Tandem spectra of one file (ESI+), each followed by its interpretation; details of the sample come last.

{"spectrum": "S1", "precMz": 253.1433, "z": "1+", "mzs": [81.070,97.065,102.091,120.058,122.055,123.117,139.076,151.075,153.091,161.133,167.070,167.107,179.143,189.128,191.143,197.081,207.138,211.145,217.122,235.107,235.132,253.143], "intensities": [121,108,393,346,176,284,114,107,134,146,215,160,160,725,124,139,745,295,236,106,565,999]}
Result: Likely formula C14H20O4 ([M+H]+, ion C14H21O4+). Retention 161 s.
Possible structures for C14H20O4 [M+H]+ (probability): CC(C)=CCCC1=CCC(C(=O)O)C(C(=O)O)C1: 16%; Chaetolactone, CCCC1(C2=C(C)C(=O)C(C)C2)OC(=O)CC1O: 5%; Gracilioether F, CCC1CC2(CC)OC(=O)C3(CC)OC(=O)C1C23: 3%; Nebularic acid B, CC1(C)CCCC2(C)C1CC(=O)C1(C(=O)O)OC12: 3%; other: 73%
Peaks: 81.070 C6H9+; 97.065 C6H9O+; 120.058 C8H8O+•; 123.117 C9H15+; 139.076 C8H11O2+; 151.075 C9H11O2+; 153.091 C9H13O2+; 161.133 C12H17+; 167.070 C9H11O3+; 167.107 C10H15O2+; 179.143 C12H19O+; 189.128 C13H17O+; 191.143 C13H19O+; 197.081 C10H13O4+; 207.138 C13H19O2+; 217.122 C14H17O2+; 235.132 C14H19O3+; 253.143 precursor

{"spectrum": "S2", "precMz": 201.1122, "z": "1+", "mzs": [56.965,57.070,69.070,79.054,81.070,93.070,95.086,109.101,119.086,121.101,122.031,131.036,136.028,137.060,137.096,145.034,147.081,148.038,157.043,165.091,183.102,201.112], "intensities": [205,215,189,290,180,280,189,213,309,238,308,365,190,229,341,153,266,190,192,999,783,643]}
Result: The ion is C10H17O4+. Retention 163 s.
Peaks: 57.070 C4H9+; 69.070 C5H9+; 79.054 C6H7+; 81.070 C6H9+; 93.070 C7H9+; 95.086 C7H11+; 109.101 C8H13+; 119.086 C9H11+; 121.101 C9H13+; 137.060 C8H9O2+; 137.096 C9H13O+; 147.081 C10H11O+; 165.091 C10H13O2+; 183.102 C10H15O3+; 201.112 precursor

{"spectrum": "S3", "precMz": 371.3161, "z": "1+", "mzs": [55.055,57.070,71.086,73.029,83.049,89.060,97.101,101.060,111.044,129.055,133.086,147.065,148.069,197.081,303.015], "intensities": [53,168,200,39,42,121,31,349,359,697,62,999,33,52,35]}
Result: [M+H]+, C22H42O4, C(=O)(CCCCC(=O)OCC(CC)CCCC)OCC(CC)CCCC, Di(2-ethylhexyl) adipate [level 2]. Retention 163 s.
Peaks: 55.055 C4H7+; 57.070 C4H9+ (*CCCC); 71.086 C5H11+; 101.060 C5H9O2+; 111.044 C6H7O2+; 129.055 C6H9O3+; 147.065 C6H11O4+

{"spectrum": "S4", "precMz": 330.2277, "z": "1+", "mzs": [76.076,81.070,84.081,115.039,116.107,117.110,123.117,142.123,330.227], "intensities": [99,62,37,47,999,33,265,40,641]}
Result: Likely formula C17H31NO5 ([M+H]+, ion C17H32NO5+). Retention 164 s.
Possible structures for C17H31NO5 [M+H]+ (probability): COCCN1C(C)(C)CC(OC(=O)CCCC(=O)O)CC1(C)C (in silico): 9%; COCCN1C(C)(C)CC(OC(=O)CCC(=O)OC)CC1(C)C (in silico): 6%; other: 85%
Peaks: 76.076 C3H10NO+; 81.070 C6H9+; 115.039 C5H7O3+; 116.107 C6H14NO+; 123.117 C9H15+; 142.123 C8H16NO+; 330.227 precursor

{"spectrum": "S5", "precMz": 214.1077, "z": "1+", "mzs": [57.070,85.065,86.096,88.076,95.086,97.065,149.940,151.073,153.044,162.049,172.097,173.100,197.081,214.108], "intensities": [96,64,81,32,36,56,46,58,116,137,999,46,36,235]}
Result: The ion is C10H16NO4+. Retention 165 s.
Peaks: 57.070 C4H9+; 85.065 C5H9O+; 86.096 C5H12N+; 97.065 C6H9O+; 172.097 C8H14NO3+; 214.108 precursor

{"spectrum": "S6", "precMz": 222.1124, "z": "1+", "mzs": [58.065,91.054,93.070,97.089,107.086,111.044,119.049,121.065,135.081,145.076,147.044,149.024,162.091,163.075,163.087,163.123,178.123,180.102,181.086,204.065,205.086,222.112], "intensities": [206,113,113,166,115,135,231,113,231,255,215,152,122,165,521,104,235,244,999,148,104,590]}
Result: The ion is C12H16NO3+. Retention 166 s.
Peaks: 58.065 C3H8N+; 91.054 C7H7+; 93.070 C7H9+; 107.086 C8H11+; 111.044 C6H7O2+; 119.049 C8H7O+; 121.065 C8H9O+; 135.081 C9H11O+; 147.044 C9H7O2+; 149.024 C8H5O3+; 162.091 C10H12NO+; 163.075 C10H11O2+; 178.123 C11H16NO+; 180.102 C10H14NO2+; 181.086 C10H13O3+; 205.086 C12H13O3+; 222.112 precursor

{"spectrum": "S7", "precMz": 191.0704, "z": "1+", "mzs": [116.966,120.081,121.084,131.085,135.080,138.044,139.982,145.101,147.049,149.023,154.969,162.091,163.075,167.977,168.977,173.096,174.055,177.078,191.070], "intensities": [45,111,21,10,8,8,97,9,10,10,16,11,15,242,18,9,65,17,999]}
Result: No confident match or formula. Retention 169 s.

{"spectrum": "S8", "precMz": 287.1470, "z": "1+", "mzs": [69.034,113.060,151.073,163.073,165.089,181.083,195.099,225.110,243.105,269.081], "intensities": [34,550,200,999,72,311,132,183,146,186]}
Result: Not annotated. Retention 174 s.

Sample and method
Organism or sample type: Alternaria
Instrument: Q Exactive
Study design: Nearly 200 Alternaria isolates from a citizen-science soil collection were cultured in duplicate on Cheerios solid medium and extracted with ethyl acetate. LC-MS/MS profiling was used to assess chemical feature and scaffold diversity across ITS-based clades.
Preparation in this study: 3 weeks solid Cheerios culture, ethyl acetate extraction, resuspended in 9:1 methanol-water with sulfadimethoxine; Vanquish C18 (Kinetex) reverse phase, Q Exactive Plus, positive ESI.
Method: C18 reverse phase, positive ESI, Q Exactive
Extract: ethyl acetate
Material: fungal culture extract
Time: 3 weeks
Study: Chemical and Genetic Fungal Diversity
Repository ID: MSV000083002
